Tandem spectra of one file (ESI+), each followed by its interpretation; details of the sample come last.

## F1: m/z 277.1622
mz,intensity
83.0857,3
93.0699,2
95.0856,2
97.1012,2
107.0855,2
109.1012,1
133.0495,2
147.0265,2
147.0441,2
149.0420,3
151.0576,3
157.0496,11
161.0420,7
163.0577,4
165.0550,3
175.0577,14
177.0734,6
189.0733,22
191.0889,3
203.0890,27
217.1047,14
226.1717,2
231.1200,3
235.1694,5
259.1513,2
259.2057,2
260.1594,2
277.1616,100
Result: Composition C17H25OS+; not identified further. (p = 0.91). Retention 10.2 min.
Annotated peaks: m/z 83.0857 C6H11+ | m/z 93.0699 C7H9+ | m/z 95.0856 C7H11+ | m/z 97.1012 C7H13+ | m/z 107.0855 C8H11+ | m/z 109.1012 C8H13+ | m/z 147.0265 C9H7S+ | m/z 149.0420 C9H9S+ | m/z 151.0576 C9H11S+ | m/z 161.0420 C10H9S+ | m/z 163.0577 C10H11S+ | m/z 175.0577 C11H11S+ | m/z 177.0734 C11H13S+ | m/z 189.0733 C12H13S+ (loss of C5H12O) | m/z 191.0889 C12H15S+ (loss of C5H10O) | m/z 203.0890 C13H15S+ (loss of C4H10O) | m/z 217.1047 C14H17S+ (loss of C3H8O) | m/z 231.1200 C15H19S+ (loss of C2H6O) | m/z 259.1513 C17H23S+ (loss of H2O) | m/z 277.1616 precursor

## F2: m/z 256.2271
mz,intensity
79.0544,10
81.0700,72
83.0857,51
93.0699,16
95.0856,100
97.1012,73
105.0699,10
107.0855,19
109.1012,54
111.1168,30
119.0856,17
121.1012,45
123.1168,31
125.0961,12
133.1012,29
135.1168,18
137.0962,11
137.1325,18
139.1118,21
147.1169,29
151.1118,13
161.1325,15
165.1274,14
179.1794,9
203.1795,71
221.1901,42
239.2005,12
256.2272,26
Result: Composition C15H30NO2+; not identified further. (p = 0.99). Retention 10.2 min.
Annotated peaks: m/z 79.0544 C6H7+ | m/z 81.0700 C6H9+ | m/z 83.0857 C6H11+ | m/z 93.0699 C7H9+ | m/z 95.0856 C7H11+ | m/z 97.1012 C7H13+ | m/z 105.0699 C8H9+ | m/z 107.0855 C8H11+ | m/z 109.1012 C8H13+ | m/z 111.1168 C8H15+ | m/z 119.0856 C9H11+ | m/z 121.1012 C9H13+ | m/z 123.1168 C9H15+ | m/z 125.0961 C8H13O+ | m/z 133.1012 C10H13+ | m/z 135.1168 C10H15+ | m/z 137.0962 C9H13O+ | m/z 137.1325 C10H17+ | m/z 139.1118 C9H15O+ | m/z 161.1325 C12H17+ (loss of C3H13NO2) | m/z 179.1794 C13H23+ (loss of C2H7NO2) | m/z 203.1795 C15H23+ (loss of 2 H2O + NH3) | m/z 221.1901 C15H25O+ (loss of H2O + NH3) | m/z 239.2005 C15H27O2+ (loss of NH3) | m/z 256.2272 precursor

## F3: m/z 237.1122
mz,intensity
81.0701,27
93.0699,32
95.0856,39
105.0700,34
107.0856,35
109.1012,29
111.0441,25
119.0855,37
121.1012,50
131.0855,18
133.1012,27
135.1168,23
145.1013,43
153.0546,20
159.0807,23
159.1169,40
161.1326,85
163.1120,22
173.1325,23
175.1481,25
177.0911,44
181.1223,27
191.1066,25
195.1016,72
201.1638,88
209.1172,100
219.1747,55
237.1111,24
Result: Composition C13H17O4+; not identified further. (p = 0.98). Retention 10.2 min.
Annotated peaks: m/z 81.0701 C6H9+ | m/z 93.0699 C7H9+ | m/z 95.0856 C7H11+ | m/z 105.0700 C8H9+ | m/z 107.0856 C8H11+ | m/z 109.1012 C8H13+ | m/z 111.0441 C6H7O2+ | m/z 119.0855 C9H11+ | m/z 121.1012 C9H13+ | m/z 131.0855 C10H11+ | m/z 133.1012 C10H13+ | m/z 135.1168 C10H15+ | m/z 145.1013 C11H13+ (loss of C2H4O4) | m/z 153.0546 C8H9O3+ (loss of C5H8O) | m/z 159.0807 C11H11O+ (loss of C2H6O3) | m/z 159.1169 C12H15+ (loss of CH2O4) | m/z 163.1120 C11H15O+ (loss of C2H2O3) | m/z 177.0911 C11H13O2+ (loss of C2H4O2) | m/z 181.1223 C11H17O2+ (loss of C2O2) | m/z 191.1066 C12H15O2+ (loss of CH2O2) | m/z 195.1016 C11H15O3+ (loss of C2H2O) | m/z 209.1172 C12H17O3+ (loss of CO) | m/z 237.1111 precursor

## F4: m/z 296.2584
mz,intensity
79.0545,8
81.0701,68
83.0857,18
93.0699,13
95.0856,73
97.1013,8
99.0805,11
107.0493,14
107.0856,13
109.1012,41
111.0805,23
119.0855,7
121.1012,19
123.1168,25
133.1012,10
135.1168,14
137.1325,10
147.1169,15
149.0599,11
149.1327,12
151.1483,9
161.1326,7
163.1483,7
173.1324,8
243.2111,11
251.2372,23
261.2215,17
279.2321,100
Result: Composition C18H34NO2+; not identified further. (p = 1.00). Retention 10.2 min.
Annotated peaks: m/z 79.0545 C6H7+ | m/z 81.0701 C6H9+ | m/z 83.0857 C6H11+ | m/z 93.0699 C7H9+ | m/z 95.0856 C7H11+ | m/z 97.1013 C7H13+ | m/z 99.0805 C6H11O+ | m/z 107.0493 C7H7O+ | m/z 107.0856 C8H11+ | m/z 109.1012 C8H13+ | m/z 111.0805 C7H11O+ | m/z 119.0855 C9H11+ | m/z 121.1012 C9H13+ | m/z 123.1168 C9H15+ | m/z 133.1012 C10H13+ | m/z 135.1168 C10H15+ | m/z 137.1325 C10H17+ | m/z 147.1169 C11H15+ | m/z 149.1327 C11H17+ | m/z 151.1483 C11H19+ | m/z 161.1326 C12H17+ | m/z 163.1483 C12H19+ | m/z 243.2111 C18H27+ (loss of 2 H2O + NH3) | m/z 251.2372 C17H31O+ (loss of CH3NO) | m/z 261.2215 C18H29O+ (loss of H2O + NH3) | m/z 279.2321 C18H31O2+ (loss of NH3)

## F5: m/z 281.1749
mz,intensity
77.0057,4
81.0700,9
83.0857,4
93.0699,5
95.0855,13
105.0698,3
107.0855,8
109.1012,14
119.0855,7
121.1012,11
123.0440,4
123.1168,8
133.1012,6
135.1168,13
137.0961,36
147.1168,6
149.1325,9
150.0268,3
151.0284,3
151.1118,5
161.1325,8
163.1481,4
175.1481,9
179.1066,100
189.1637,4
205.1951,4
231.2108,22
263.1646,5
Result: Likely formula C16H24O4 ([M+H]+, ion C16H25O4+). (p = 0.84). Retention 10.2 min.
Annotated peaks: m/z 81.0700 C6H9+ | m/z 93.0699 C7H9+ | m/z 95.0855 C7H11+ | m/z 107.0855 C8H11+ | m/z 109.1012 C8H13+ | m/z 119.0855 C9H11+ | m/z 121.1012 C9H13+ | m/z 123.0440 C7H7O2+ | m/z 123.1168 C9H15+ | m/z 133.1012 C10H13+ | m/z 135.1168 C10H15+ | m/z 137.0961 C9H13O+ | m/z 147.1168 C11H15+ | m/z 149.1325 C11H17+ | m/z 151.1118 C10H15O+ | m/z 161.1325 C12H17+ | m/z 175.1481 C13H19+ | m/z 179.1066 C11H15O2+ | m/z 263.1646 C16H23O3+ (loss of H2O)

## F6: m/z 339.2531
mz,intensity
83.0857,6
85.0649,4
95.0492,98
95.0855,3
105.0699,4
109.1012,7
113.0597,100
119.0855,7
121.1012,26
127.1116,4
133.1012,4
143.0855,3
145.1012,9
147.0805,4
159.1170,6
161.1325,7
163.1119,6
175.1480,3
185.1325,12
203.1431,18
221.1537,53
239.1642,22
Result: Likely formula C20H34O4 ([M+H]+, ion C20H35O4+). (p = 0.88). Retention 10.2 min.
Annotated peaks: m/z 83.0857 C6H11+ | m/z 85.0649 C5H9O+ | m/z 95.0492 C6H7O+ | m/z 109.1012 C8H13+ | m/z 113.0597 C6H9O2+ | m/z 119.0855 C9H11+ | m/z 121.1012 C9H13+ | m/z 145.1012 C11H13+ | m/z 159.1170 C12H15+ | m/z 161.1325 C12H17+ | m/z 163.1119 C11H15O+ | m/z 185.1325 C14H17+ | m/z 221.1537 C14H21O2+ | m/z 239.1642 C14H23O3+

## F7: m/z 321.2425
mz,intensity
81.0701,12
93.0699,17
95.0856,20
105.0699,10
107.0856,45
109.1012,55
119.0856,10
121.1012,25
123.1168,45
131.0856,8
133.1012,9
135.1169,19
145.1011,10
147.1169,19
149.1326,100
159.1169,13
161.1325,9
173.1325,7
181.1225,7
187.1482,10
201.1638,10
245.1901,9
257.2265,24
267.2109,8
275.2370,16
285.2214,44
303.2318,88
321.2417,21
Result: Composition C20H33O3+; not identified further. Likely class: Prenol lipids. (p = 1.00). Retention 10.3 min.
Annotated peaks: m/z 81.0701 C6H9+ | m/z 93.0699 C7H9+ | m/z 95.0856 C7H11+ | m/z 105.0699 C8H9+ | m/z 107.0856 C8H11+ | m/z 109.1012 C8H13+ | m/z 119.0856 C9H11+ | m/z 121.1012 C9H13+ | m/z 123.1168 C9H15+ | m/z 131.0856 C10H11+ | m/z 133.1012 C10H13+ | m/z 135.1169 C10H15+ | m/z 145.1011 C11H13+ | m/z 147.1169 C11H15+ | m/z 149.1326 C11H17+ | m/z 159.1169 C12H15+ | m/z 161.1325 C12H17+ | m/z 173.1325 C13H17+ | m/z 181.1225 C11H17O2+ | m/z 187.1482 C14H19+ | m/z 201.1638 C15H21+ | m/z 245.1901 C17H25O+ (loss of C3H8O2) | m/z 257.2265 C19H29+ (loss of CH2O2 + H2O) | m/z 267.2109 C20H27+ (loss of 3 H2O) | m/z 275.2370 C19H31O+ (loss of CH2O2) | m/z 285.2214 C20H29O+ (loss of 2 H2O) | m/z 303.2318 C20H31O2+ (loss of H2O) | m/z 321.2417 precursor

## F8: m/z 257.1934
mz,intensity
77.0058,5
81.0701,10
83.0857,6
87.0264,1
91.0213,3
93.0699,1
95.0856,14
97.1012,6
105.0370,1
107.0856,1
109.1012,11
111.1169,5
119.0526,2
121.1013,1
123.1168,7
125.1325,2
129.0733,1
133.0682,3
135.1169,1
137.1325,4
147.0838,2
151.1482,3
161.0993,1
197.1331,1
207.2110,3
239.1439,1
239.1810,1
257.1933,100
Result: Composition C15H29OS+; not identified further. (p = 0.95). Retention 10.3 min.
Annotated peaks: m/z 77.0058 C2H5OS+ | m/z 81.0701 C6H9+ | m/z 83.0857 C6H11+ | m/z 87.0264 C4H7S+ | m/z 91.0213 C3H7OS+ | m/z 93.0699 C7H9+ | m/z 95.0856 C7H11+ | m/z 97.1012 C7H13+ | m/z 105.0370 C4H9OS+ | m/z 107.0856 C8H11+ | m/z 109.1012 C8H13+ | m/z 111.1169 C8H15+ | m/z 119.0526 C5H11OS+ | m/z 121.1013 C9H13+ | m/z 123.1168 C9H15+ | m/z 125.1325 C9H17+ | m/z 129.0733 C7H13S+ | m/z 133.0682 C6H13OS+ | m/z 135.1169 C10H15+ | m/z 137.1325 C10H17+ | m/z 147.0838 C7H15OS+ | m/z 151.1482 C11H19+ | m/z 161.0993 C8H17OS+ (loss of C7H12) | m/z 207.2110 C15H27+ (loss of H2OS) | m/z 257.1933 precursor

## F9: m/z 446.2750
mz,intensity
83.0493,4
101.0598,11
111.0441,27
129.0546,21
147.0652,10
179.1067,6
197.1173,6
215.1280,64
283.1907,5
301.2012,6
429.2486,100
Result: Composition C22H40NO8+; not identified further. (p = 1.00). Retention 10.3 min.
Annotated peaks: m/z 83.0493 C5H7O+ | m/z 101.0598 C5H9O2+ | m/z 111.0441 C6H7O2+ | m/z 129.0546 C6H9O3+ | m/z 147.0652 C6H11O4+ | m/z 179.1067 C11H15O2+ | m/z 197.1173 C11H17O3+ | m/z 215.1280 C11H19O4+ | m/z 283.1907 C16H27O4+ | m/z 301.2012 C16H29O5+ | m/z 429.2486 C22H37O8+ (loss of NH3)

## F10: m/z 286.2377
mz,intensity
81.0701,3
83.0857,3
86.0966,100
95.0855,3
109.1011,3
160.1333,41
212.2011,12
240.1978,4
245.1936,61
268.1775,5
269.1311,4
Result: Likely formula C16H31NO3 ([M+H]+, ion C16H32NO3+). Likely class: Carboxylic acids and derivatives. (p = 0.98). Retention 10.4 min.
Ranked candidates for C16H31NO3 [M+H]+: 0.21 Leu-C10:0, CCCCCCCCCC(=O)NC(CC(C)C)C(=O)O | 0.13 ethyl (2S)-4-methyl-2-(octanoylamino)pentanoate, CCCCCCCC(=O)NC(CC(C)C)C(=O)OCC | 0.04 2-(decanoylamino)hexanoic acid, CCCCCCCCCC(=O)NC(CCCC)C(=O)O | 0.62 something else
Annotated peaks: m/z 86.0966 C5H12N+ | m/z 160.1333 C8H18NO2+ | m/z 212.2011 C13H26NO+ (loss of C3H6O2)

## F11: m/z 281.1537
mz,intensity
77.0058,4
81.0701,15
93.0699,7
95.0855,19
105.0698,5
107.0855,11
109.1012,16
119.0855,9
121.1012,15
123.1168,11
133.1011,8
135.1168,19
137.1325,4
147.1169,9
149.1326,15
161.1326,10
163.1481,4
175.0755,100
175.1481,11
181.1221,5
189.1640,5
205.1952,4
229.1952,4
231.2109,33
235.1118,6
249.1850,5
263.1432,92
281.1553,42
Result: Composition C19H21O2+; not identified further. (p = 0.99). Retention 10.4 min.
Annotated peaks: m/z 81.0701 C6H9+ | m/z 93.0699 C7H9+ | m/z 95.0855 C7H11+ | m/z 105.0698 C8H9+ | m/z 107.0855 C8H11+ | m/z 109.1012 C8H13+ | m/z 119.0855 C9H11+ | m/z 121.1012 C9H13+ | m/z 123.1168 C9H15+ | m/z 133.1011 C10H13+ | m/z 135.1168 C10H15+ | m/z 147.1169 C11H15+ | m/z 149.1326 C11H17+ | m/z 161.1326 C12H17+ | m/z 175.0755 C11H11O2+ | m/z 181.1221 C11H17O2+ | m/z 235.1118 C17H15O+ (loss of C2H6O) | m/z 263.1432 C19H19O+ (loss of H2O) | m/z 281.1553 precursor

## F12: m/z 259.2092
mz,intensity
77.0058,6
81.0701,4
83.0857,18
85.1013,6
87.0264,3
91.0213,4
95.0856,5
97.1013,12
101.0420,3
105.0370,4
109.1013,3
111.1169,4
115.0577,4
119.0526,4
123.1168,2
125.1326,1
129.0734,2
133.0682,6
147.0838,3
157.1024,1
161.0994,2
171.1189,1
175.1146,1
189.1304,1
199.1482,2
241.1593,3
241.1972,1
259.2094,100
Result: Likely formula C15H30OS ([M+H]+, ion C15H31OS+). (p = 0.91). Retention 10.4 min.
Annotated peaks: m/z 77.0058 C2H5OS+ | m/z 81.0701 C6H9+ | m/z 83.0857 C6H11+ | m/z 85.1013 C6H13+ | m/z 87.0264 C4H7S+ | m/z 91.0213 C3H7OS+ | m/z 95.0856 C7H11+ | m/z 97.1013 C7H13+ | m/z 101.0420 C5H9S+ | m/z 105.0370 C4H9OS+ | m/z 109.1013 C8H13+ | m/z 111.1169 C8H15+ | m/z 115.0577 C6H11S+ | m/z 119.0526 C5H11OS+ | m/z 123.1168 C9H15+ | m/z 125.1326 C9H17+ | m/z 129.0734 C7H13S+ | m/z 133.0682 C6H13OS+ | m/z 147.0838 C7H15OS+ | m/z 161.0994 C8H17OS+ (loss of C7H14) | m/z 175.1146 C9H19OS+ (loss of C6H12) | m/z 189.1304 C10H21OS+ (loss of C5H10) | m/z 259.2094 precursor

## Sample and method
Source given for the study: environmental samples
Mass spectrometer: Q Exactive
Study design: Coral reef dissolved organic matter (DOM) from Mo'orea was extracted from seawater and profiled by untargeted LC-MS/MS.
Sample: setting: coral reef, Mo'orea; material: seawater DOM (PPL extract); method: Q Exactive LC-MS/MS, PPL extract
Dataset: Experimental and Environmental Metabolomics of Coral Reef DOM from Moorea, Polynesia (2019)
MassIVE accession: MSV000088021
